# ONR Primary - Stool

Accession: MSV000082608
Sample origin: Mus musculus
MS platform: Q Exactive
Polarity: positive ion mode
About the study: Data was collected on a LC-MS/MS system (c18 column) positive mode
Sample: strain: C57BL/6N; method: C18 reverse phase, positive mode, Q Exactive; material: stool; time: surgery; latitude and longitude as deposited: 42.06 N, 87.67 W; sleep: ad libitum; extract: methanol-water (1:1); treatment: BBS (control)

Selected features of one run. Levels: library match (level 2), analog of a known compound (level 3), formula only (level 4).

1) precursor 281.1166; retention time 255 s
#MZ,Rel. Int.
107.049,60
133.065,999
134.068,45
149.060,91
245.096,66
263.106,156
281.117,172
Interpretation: The ion is C18H17O3+. Likely class: Furanoid lignans. (p = 0.98).
Candidates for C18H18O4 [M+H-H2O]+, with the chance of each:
0.30 Enterolactone, O=C1OCC(Cc2cccc(O)c2)C1Cc1cccc(O)c1
0.70 something else
Assigned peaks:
281.117 = C18H17O3+ precursor
263.106 = C18H15O2+ (loss of H2O)
245.096 = C18H13O+ (loss of 2 H2O)
149.060 = C9H9O2+
133.065 = C9H9O+
107.049 = C7H7O+

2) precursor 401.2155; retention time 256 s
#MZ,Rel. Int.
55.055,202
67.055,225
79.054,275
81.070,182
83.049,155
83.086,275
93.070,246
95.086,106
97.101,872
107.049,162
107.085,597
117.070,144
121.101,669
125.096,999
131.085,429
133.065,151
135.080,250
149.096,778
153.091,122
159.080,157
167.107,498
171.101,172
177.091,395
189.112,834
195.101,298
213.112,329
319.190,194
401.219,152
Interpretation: Ion C20H33O8+, likely [M+H]+ of C20H32O8; structure open. (p = 0.92).
Assigned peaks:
401.219 = C20H33O8+ precursor
319.190 = C19H27O4+ (loss of CH6O4)
213.112 = C11H17O4+
195.101 = C11H15O3+
189.112 = C9H17O4+
177.091 = C11H13O2+
171.101 = C9H15O3+
167.107 = C10H15O2+
159.080 = C11H11O+
153.091 = C9H13O2+
149.096 = C10H13O+
135.080 = C9H11O+
133.065 = C9H9O+
131.085 = C10H11+
125.096 = C8H13O+
121.101 = C9H13+
117.070 = C9H9+
107.085 = C8H11+
107.049 = C7H7O+
97.101 = C7H13+
95.086 = C7H11+
93.070 = C7H9+
83.086 = C6H11+
83.049 = C5H7O+
81.070 = C6H9+
79.054 = C6H7+
67.055 = C5H7+
55.055 = C4H7+

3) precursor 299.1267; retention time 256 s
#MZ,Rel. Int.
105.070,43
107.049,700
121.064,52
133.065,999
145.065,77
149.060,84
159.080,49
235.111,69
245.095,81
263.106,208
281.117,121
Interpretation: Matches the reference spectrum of Enterolactone. Formula C18H18O4, ion [M+H]+, structure c1c(O)cccc1CC1C(=O)OCC1Cc1cccc(O)c1. Stereochemistry is not determined.
Assigned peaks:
281.117 = C18H17O3+ (loss of H2O)
263.106 = C18H15O2+ (loss of 2 H2O)
245.095 = C18H13O+ (loss of 3 H2O)
235.111 = C17H15O+ (loss of CH2O2 + H2O)
159.080 = C11H11O+
149.060 = C9H9O2+
145.065 = C10H9O+
133.065 = C9H9O+
121.064 = C8H9O+
107.049 = C7H7O+
105.070 = C8H9+

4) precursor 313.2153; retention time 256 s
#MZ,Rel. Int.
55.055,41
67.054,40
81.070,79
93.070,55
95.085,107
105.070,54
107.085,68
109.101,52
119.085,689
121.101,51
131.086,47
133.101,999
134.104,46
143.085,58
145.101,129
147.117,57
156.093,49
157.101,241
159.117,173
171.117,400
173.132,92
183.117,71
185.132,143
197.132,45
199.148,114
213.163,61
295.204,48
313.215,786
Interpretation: Best ion formula, uncertain: C21H29O2+. (p = 0.81).
Assigned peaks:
313.215 = C21H29O2+ precursor
213.163 = C16H21+
199.148 = C15H19+
197.132 = C15H17+
185.132 = C14H17+
183.117 = C14H15+
173.132 = C13H17+
171.117 = C13H15+
159.117 = C12H15+
157.101 = C12H13+
147.117 = C11H15+
145.101 = C11H13+
143.085 = C11H11+
133.101 = C10H13+
131.086 = C10H11+
121.101 = C9H13+
119.085 = C9H11+
109.101 = C8H13+
107.085 = C8H11+
105.070 = C8H9+
95.085 = C7H11+
93.070 = C7H9+
81.070 = C6H9+
67.054 = C5H7+
55.055 = C4H7+

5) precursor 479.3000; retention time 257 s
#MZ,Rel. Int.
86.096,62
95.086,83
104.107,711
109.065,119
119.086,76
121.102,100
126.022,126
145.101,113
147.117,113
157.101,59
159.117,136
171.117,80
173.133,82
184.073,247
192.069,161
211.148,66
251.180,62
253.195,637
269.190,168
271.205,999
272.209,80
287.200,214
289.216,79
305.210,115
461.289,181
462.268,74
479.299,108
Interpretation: Ion C27H43O7+, likely [M+H]+ of C27H42O7; structure open. (p = 0.92).
Assigned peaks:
479.299 = C27H43O7+ precursor
461.289 = C27H41O6+ (loss of H2O)
305.210 = C19H29O3+
289.216 = C19H29O2+
287.200 = C19H27O2+
271.205 = C19H27O+
269.190 = C19H25O+
253.195 = C19H25+
251.180 = C19H23+
211.148 = C16H19+
184.073 = C9H12O4+•
173.133 = C13H17+
171.117 = C13H15+
159.117 = C12H15+
157.101 = C12H13+
147.117 = C11H15+
145.101 = C11H13+
121.102 = C9H13+
119.086 = C9H11+
109.065 = C7H9O+
95.086 = C7H11+

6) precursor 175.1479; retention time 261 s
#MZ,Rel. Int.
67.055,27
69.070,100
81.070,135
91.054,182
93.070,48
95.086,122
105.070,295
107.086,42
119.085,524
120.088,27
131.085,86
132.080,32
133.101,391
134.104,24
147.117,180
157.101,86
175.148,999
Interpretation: The ion is C13H19+. (p = 1.00).
Assigned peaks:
175.148 = C13H19+ precursor
147.117 = C11H15+ (loss of C2H4)
133.101 = C10H13+ (loss of C3H6)
131.085 = C10H11+ (loss of C3H8)
119.085 = C9H11+ (loss of C4H8)
107.086 = C8H11+ (loss of C5H8)
105.070 = C8H9+ (loss of C5H10)
95.086 = C7H11+ (loss of C6H8)
93.070 = C7H9+ (loss of C6H10)
91.054 = C7H7+ (loss of C6H12)
81.070 = C6H9+ (loss of C7H10)
69.070 = C5H9+
67.055 = C5H7+

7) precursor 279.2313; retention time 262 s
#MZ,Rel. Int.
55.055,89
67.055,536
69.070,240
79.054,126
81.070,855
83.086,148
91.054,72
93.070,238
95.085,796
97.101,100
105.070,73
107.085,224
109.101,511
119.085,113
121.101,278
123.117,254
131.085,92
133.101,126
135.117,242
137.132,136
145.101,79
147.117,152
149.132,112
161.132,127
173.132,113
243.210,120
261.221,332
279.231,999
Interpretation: The ion is C18H31O2+. Likely class: Fatty Acyls. (p = 1.00).
Assigned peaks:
279.231 = C18H31O2+ precursor
261.221 = C18H29O+ (loss of H2O)
243.210 = C18H27+ (loss of 2 H2O)
161.132 = C12H17+
149.132 = C11H17+
147.117 = C11H15+
145.101 = C11H13+
137.132 = C10H17+
135.117 = C10H15+
133.101 = C10H13+
131.085 = C10H11+
123.117 = C9H15+
121.101 = C9H13+
119.085 = C9H11+
109.101 = C8H13+
107.085 = C8H11+
105.070 = C8H9+
97.101 = C7H13+
95.085 = C7H11+
93.070 = C7H9+
91.054 = C7H7+
83.086 = C6H11+
81.070 = C6H9+
79.054 = C6H7+
69.070 = C5H9+
67.055 = C5H7+
55.055 = C4H7+

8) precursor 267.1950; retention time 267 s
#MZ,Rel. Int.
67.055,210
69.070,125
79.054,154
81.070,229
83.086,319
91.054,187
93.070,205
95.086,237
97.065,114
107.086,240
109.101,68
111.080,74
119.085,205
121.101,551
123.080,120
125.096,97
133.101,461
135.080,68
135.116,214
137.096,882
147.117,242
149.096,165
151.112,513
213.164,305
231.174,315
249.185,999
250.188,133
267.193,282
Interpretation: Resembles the [M+H-2H2O]+ spectrum of FA 18:2;O3 (m/z 293.2111); the precursor differs by -C2H2. That gives C16H27O3+. The formula is firmer than the structure.
Assigned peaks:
267.193 = C16H27O3+ precursor
249.185 = C16H25O2+ (loss of H2O)
231.174 = C16H23O+ (loss of 2 H2O)
213.164 = C16H21+ (loss of 3 H2O)
151.112 = C10H15O+
149.096 = C10H13O+
147.117 = C11H15+
137.096 = C9H13O+
135.116 = C10H15+
135.080 = C9H11O+
133.101 = C10H13+
125.096 = C8H13O+
123.080 = C8H11O+
121.101 = C9H13+
119.085 = C9H11+
111.080 = C7H11O+
109.101 = C8H13+
107.086 = C8H11+
97.065 = C6H9O+
95.086 = C7H11+
93.070 = C7H9+
91.054 = C7H7+
83.086 = C6H11+
81.070 = C6H9+
79.054 = C6H7+
69.070 = C5H9+
67.055 = C5H7+

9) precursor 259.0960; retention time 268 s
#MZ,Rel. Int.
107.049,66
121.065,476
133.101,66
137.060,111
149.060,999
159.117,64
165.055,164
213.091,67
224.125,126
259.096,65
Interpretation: The ion is C15H15O4+. (p = 1.00).
Assigned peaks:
259.096 = C15H15O4+ precursor
213.091 = C14H13O2+ (loss of CH2O2)
165.055 = C9H9O3+ (loss of C6H6O)
159.117 = C12H15+ (loss of C3O4)
149.060 = C9H9O2+
137.060 = C8H9O2+
121.065 = C8H9O+
107.049 = C7H7O+

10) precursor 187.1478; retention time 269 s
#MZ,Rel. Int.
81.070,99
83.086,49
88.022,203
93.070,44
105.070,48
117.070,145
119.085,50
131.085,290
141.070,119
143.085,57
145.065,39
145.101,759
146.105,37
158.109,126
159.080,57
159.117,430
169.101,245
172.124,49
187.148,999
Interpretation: The ion is C14H19+. (p = 1.00).
Assigned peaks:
187.148 = C14H19+ precursor
159.117 = C12H15+ (loss of C2H4)
158.109 = C12H14+•
145.101 = C11H13+ (loss of C3H6)
143.085 = C11H11+ (loss of C3H8)
131.085 = C10H11+ (loss of C4H8)
119.085 = C9H11+ (loss of C5H8)
117.070 = C9H9+ (loss of C5H10)
105.070 = C8H9+ (loss of C6H10)
93.070 = C7H9+ (loss of C7H10)
83.086 = C6H11+
81.070 = C6H9+

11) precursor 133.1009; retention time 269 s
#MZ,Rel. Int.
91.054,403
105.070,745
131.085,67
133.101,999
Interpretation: The ion is C10H13+. (p = 1.00).
Assigned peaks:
133.101 = C10H13+ precursor
105.070 = C8H9+ (loss of C2H4)
91.054 = C7H7+ (loss of C3H6)

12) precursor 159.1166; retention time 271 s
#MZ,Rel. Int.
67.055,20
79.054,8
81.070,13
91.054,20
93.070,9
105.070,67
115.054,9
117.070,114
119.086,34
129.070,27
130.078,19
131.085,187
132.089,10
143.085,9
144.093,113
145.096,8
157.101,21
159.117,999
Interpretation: The ion is C12H15+. (p = 1.00).
Assigned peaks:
159.117 = C12H15+ precursor
144.093 = C11H12+•
143.085 = C11H11+ (loss of CH4)
131.085 = C10H11+ (loss of C2H4)
130.078 = C10H10+•
129.070 = C10H9+ (loss of C2H6)
119.086 = C9H11+ (loss of C3H4)
117.070 = C9H9+ (loss of C3H6)
115.054 = C9H7+ (loss of C3H8)
105.070 = C8H9+ (loss of C4H6)
93.070 = C7H9+ (loss of C5H6)
91.054 = C7H7+ (loss of C5H8)
81.070 = C6H9+ (loss of C6H6)
79.054 = C6H7+ (loss of C6H8)
67.055 = C5H7+ (loss of C7H8)

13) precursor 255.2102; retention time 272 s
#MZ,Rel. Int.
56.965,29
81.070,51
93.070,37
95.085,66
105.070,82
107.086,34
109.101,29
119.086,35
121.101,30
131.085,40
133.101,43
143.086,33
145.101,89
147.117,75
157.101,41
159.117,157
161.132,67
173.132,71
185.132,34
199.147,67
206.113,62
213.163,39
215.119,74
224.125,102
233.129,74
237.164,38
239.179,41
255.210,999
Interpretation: The ion is C19H27+. (p = 0.96).
Candidates, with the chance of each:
0.17 Androsterone, CC12CCC3C(CCC4CC(O)CCC43C)C1CCC2=O as [M+H-2H2O]+
0.16 CC12CCCC1C1=CC=C3C=CCCC3(C)C1CC2 as [M+H]+
0.67 something else
Assigned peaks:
255.210 = C19H27+ precursor
239.179 = C18H23+ (loss of CH4)
213.163 = C16H21+ (loss of C3H6)
199.147 = C15H19+ (loss of C4H8)
185.132 = C14H17+ (loss of C5H10)
173.132 = C13H17+ (loss of C6H10)
161.132 = C12H17+ (loss of C7H10)
159.117 = C12H15+ (loss of C7H12)
157.101 = C12H13+ (loss of C7H14)
147.117 = C11H15+
145.101 = C11H13+
143.086 = C11H11+
133.101 = C10H13+
131.085 = C10H11+
121.101 = C9H13+
119.086 = C9H11+
109.101 = C8H13+
107.086 = C8H11+
105.070 = C8H9+
95.085 = C7H11+
93.070 = C7H9+
81.070 = C6H9+

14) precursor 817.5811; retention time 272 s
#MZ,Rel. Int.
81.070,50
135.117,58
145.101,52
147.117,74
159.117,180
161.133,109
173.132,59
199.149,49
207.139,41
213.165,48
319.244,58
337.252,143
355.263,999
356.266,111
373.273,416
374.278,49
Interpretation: The ion is C48H81O10+. Likely class: Steroids and steroid derivatives. (p = 1.00).
Candidates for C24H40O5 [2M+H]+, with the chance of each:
0.30 Muricholic acid, CC(CCC(=O)O)C1CCC2C3C(O)C(O)C4CC(O)CCC4(C)C3CCC12C
0.70 something else
Assigned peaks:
373.273 = C24H37O3+
355.263 = C24H35O2+
337.252 = C24H33O+
199.149 = C15H19+
173.132 = C13H17+
161.133 = C12H17+
159.117 = C12H15+
147.117 = C11H15+
145.101 = C11H13+
135.117 = C10H15+
81.070 = C6H9+

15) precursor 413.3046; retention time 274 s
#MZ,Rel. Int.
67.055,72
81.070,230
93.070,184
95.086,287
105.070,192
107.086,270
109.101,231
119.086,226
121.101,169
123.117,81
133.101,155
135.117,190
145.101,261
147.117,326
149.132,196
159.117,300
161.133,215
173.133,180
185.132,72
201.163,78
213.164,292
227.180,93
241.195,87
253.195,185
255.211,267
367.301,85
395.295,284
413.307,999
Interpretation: The ion is C27H41O3+. (p = 0.99).
Assigned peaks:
413.307 = C27H41O3+ precursor
395.295 = C27H39O2+ (loss of H2O)
255.211 = C19H27+
253.195 = C19H25+
241.195 = C18H25+
227.180 = C17H23+
213.164 = C16H21+
185.132 = C14H17+
173.133 = C13H17+
161.133 = C12H17+
159.117 = C12H15+
149.132 = C11H17+
147.117 = C11H15+
145.101 = C11H13+
135.117 = C10H15+
133.101 = C10H13+
123.117 = C9H15+
121.101 = C9H13+
119.086 = C9H11+
109.101 = C8H13+
107.086 = C8H11+
105.070 = C8H9+
95.086 = C7H11+
93.070 = C7H9+
81.070 = C6H9+
67.055 = C5H7+

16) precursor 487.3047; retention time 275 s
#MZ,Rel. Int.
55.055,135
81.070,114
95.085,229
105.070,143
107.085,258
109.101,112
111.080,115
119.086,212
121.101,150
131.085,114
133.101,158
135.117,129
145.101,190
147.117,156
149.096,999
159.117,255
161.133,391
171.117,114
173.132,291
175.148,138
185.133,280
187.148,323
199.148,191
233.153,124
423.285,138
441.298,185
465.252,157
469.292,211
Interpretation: The ion is C29H43O6+. (p = 1.00).
Assigned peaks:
441.298 = C28H41O4+ (loss of CH2O2)
233.153 = C15H21O2+
199.148 = C15H19+
187.148 = C14H19+
185.133 = C14H17+
175.148 = C13H19+
173.132 = C13H17+
171.117 = C13H15+
161.133 = C12H17+
159.117 = C12H15+
149.096 = C10H13O+
147.117 = C11H15+
145.101 = C11H13+
135.117 = C10H15+
133.101 = C10H13+
131.085 = C10H11+
121.101 = C9H13+
119.086 = C9H11+
111.080 = C7H11O+
109.101 = C8H13+
107.085 = C8H11+
105.070 = C8H9+
95.085 = C7H11+
81.070 = C6H9+
55.055 = C4H7+

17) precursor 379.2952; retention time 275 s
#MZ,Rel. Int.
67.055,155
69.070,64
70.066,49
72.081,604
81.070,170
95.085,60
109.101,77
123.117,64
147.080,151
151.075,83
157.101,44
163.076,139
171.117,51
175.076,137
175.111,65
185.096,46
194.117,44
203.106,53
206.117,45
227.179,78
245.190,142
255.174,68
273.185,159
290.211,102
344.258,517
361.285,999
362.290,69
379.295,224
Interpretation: Ion C22H39N2O3+, likely [M+H]+ of C22H38N2O3; structure open. (p = 0.89).
Assigned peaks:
379.295 = C22H39N2O3+ precursor
361.285 = C22H37N2O2+ (loss of H2O)
344.258 = C22H34NO2+ (loss of H2O + NH3)
290.211 = C18H28NO2+ (loss of C4H11NO)
245.190 = C17H25O+
206.117 = C12H16NO2+
203.106 = C13H15O2+
194.117 = C11H16NO2+
185.096 = C13H13O+
175.111 = C12H15O+
175.076 = C11H11O2+
171.117 = C13H15+
163.076 = C10H11O2+
157.101 = C12H13+
151.075 = C9H11O2+
147.080 = C10H11O+
123.117 = C9H15+
109.101 = C8H13+
95.085 = C7H11+
81.070 = C6H9+
72.081 = C4H10N+
70.066 = C4H8N+
69.070 = C5H9+
67.055 = C5H7+

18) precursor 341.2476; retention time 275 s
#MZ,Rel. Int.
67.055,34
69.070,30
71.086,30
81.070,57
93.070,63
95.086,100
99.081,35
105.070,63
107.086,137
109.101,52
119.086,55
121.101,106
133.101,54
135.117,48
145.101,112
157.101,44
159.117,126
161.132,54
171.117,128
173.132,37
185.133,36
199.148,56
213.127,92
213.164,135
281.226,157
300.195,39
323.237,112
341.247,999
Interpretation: Ion C23H33O2+, likely [M+H-2H2O]+ of C23H36O4; structure open. (p = 0.83).
Candidates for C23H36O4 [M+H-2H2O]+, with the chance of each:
0.08 CC(CC(=O)O)C1CCC2C3C=CC4CC(O)CCC4(C)C3CC(O)C12C
0.03 CC(CC(=O)O)C1C=CC2C3C(O)CC4CC(O)CCC4(C)C3CCC12C (in silico)
0.89 something else
Assigned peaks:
341.247 = C23H33O2+ precursor
323.237 = C23H31O+ (loss of H2O)
281.226 = C21H29+ (loss of C2H4O2)
213.164 = C16H21+
213.127 = C15H17O+
199.148 = C15H19+
185.133 = C14H17+
173.132 = C13H17+
171.117 = C13H15+
161.132 = C12H17+
159.117 = C12H15+
157.101 = C12H13+
145.101 = C11H13+
135.117 = C10H15+
133.101 = C10H13+
121.101 = C9H13+
119.086 = C9H11+
109.101 = C8H13+
107.086 = C8H11+
105.070 = C8H9+
99.081 = C6H11O+
95.086 = C7H11+
93.070 = C7H9+
81.070 = C6H9+
71.086 = C5H11+
69.070 = C5H9+
67.055 = C5H7+

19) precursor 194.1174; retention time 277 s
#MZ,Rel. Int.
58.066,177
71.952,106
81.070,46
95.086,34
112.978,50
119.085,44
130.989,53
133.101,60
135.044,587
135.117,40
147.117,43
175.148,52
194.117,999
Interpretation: The ion is C11H16NO2+. (p = 1.00).
Candidates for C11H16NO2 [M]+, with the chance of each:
0.30 (4-carboxyphenyl)methyl-trimethylazanium, C[N+](C)(C)Cc1ccc(C(=O)O)cc1
0.70 something else
Assigned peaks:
194.117 = C11H16NO2+ precursor
135.117 = C10H15+ (loss of CHNO2)
135.044 = C8H7O2+ (loss of C3H9N)
133.101 = C10H13+ (loss of CH3NO2)
119.085 = C9H11+ (loss of C2H5NO2)
95.086 = C7H11+ (loss of C4H5NO2)
81.070 = C6H9+
58.066 = C3H8N+

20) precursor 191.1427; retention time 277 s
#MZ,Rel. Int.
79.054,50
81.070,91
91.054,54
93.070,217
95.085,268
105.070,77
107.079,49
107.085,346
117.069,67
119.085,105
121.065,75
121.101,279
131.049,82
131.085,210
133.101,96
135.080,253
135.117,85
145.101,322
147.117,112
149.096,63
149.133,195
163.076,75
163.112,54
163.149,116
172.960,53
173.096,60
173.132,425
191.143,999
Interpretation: The ion is C13H19O+. (p = 1.00).
Assigned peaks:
191.143 = C13H19O+ precursor
173.132 = C13H17+ (loss of H2O)
163.149 = C12H19+ (loss of CO)
163.112 = C11H15O+ (loss of C2H4)
149.133 = C11H17+ (loss of C2H2O)
149.096 = C10H13O+ (loss of C3H6)
147.117 = C11H15+ (loss of C2H4O)
145.101 = C11H13+ (loss of C2H6O)
135.117 = C10H15+ (loss of C3H4O)
135.080 = C9H11O+ (loss of C4H8)
133.101 = C10H13+ (loss of C3H6O)
131.085 = C10H11+ (loss of C3H8O)
121.101 = C9H13+ (loss of C4H6O)
121.065 = C8H9O+ (loss of C5H10)
119.085 = C9H11+ (loss of C4H8O)
117.069 = C9H9+ (loss of C4H10O)
107.085 = C8H11+ (loss of C5H8O)
105.070 = C8H9+ (loss of C5H10O)
95.085 = C7H11+ (loss of C6H8O)
93.070 = C7H9+ (loss of C6H10O)
91.054 = C7H7+
81.070 = C6H9+
79.054 = C6H7+

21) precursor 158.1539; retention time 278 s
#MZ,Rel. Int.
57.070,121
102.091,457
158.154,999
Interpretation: Ion C9H20NO+, likely [M+H]+ of C9H19NO; structure open. (p = 0.98).
Assigned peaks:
158.154 = C9H20NO+ precursor
102.091 = C5H12NO+ (loss of C4H8)
57.070 = C4H9+

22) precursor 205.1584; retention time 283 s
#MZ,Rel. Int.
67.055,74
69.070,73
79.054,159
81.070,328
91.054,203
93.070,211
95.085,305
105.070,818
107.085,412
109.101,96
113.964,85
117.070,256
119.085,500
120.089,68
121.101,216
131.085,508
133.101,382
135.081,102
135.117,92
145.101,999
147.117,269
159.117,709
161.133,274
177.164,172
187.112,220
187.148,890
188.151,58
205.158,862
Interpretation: The ion is C14H21O+. (p = 1.00).
Assigned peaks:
205.158 = C14H21O+ precursor
187.148 = C14H19+ (loss of H2O)
177.164 = C13H21+ (loss of CO)
161.133 = C12H17+ (loss of C2H4O)
159.117 = C12H15+ (loss of C2H6O)
147.117 = C11H15+ (loss of C3H6O)
145.101 = C11H13+ (loss of C3H8O)
135.117 = C10H15+ (loss of C4H6O)
135.081 = C9H11O+ (loss of C5H10)
133.101 = C10H13+ (loss of C4H8O)
131.085 = C10H11+ (loss of C4H10O)
121.101 = C9H13+ (loss of C5H8O)
119.085 = C9H11+ (loss of C5H10O)
117.070 = C9H9+ (loss of C5H12O)
109.101 = C8H13+ (loss of C6H8O)
107.085 = C8H11+ (loss of C6H10O)
105.070 = C8H9+
95.085 = C7H11+
93.070 = C7H9+
91.054 = C7H7+
81.070 = C6H9+
79.054 = C6H7+
69.070 = C5H9+
67.055 = C5H7+
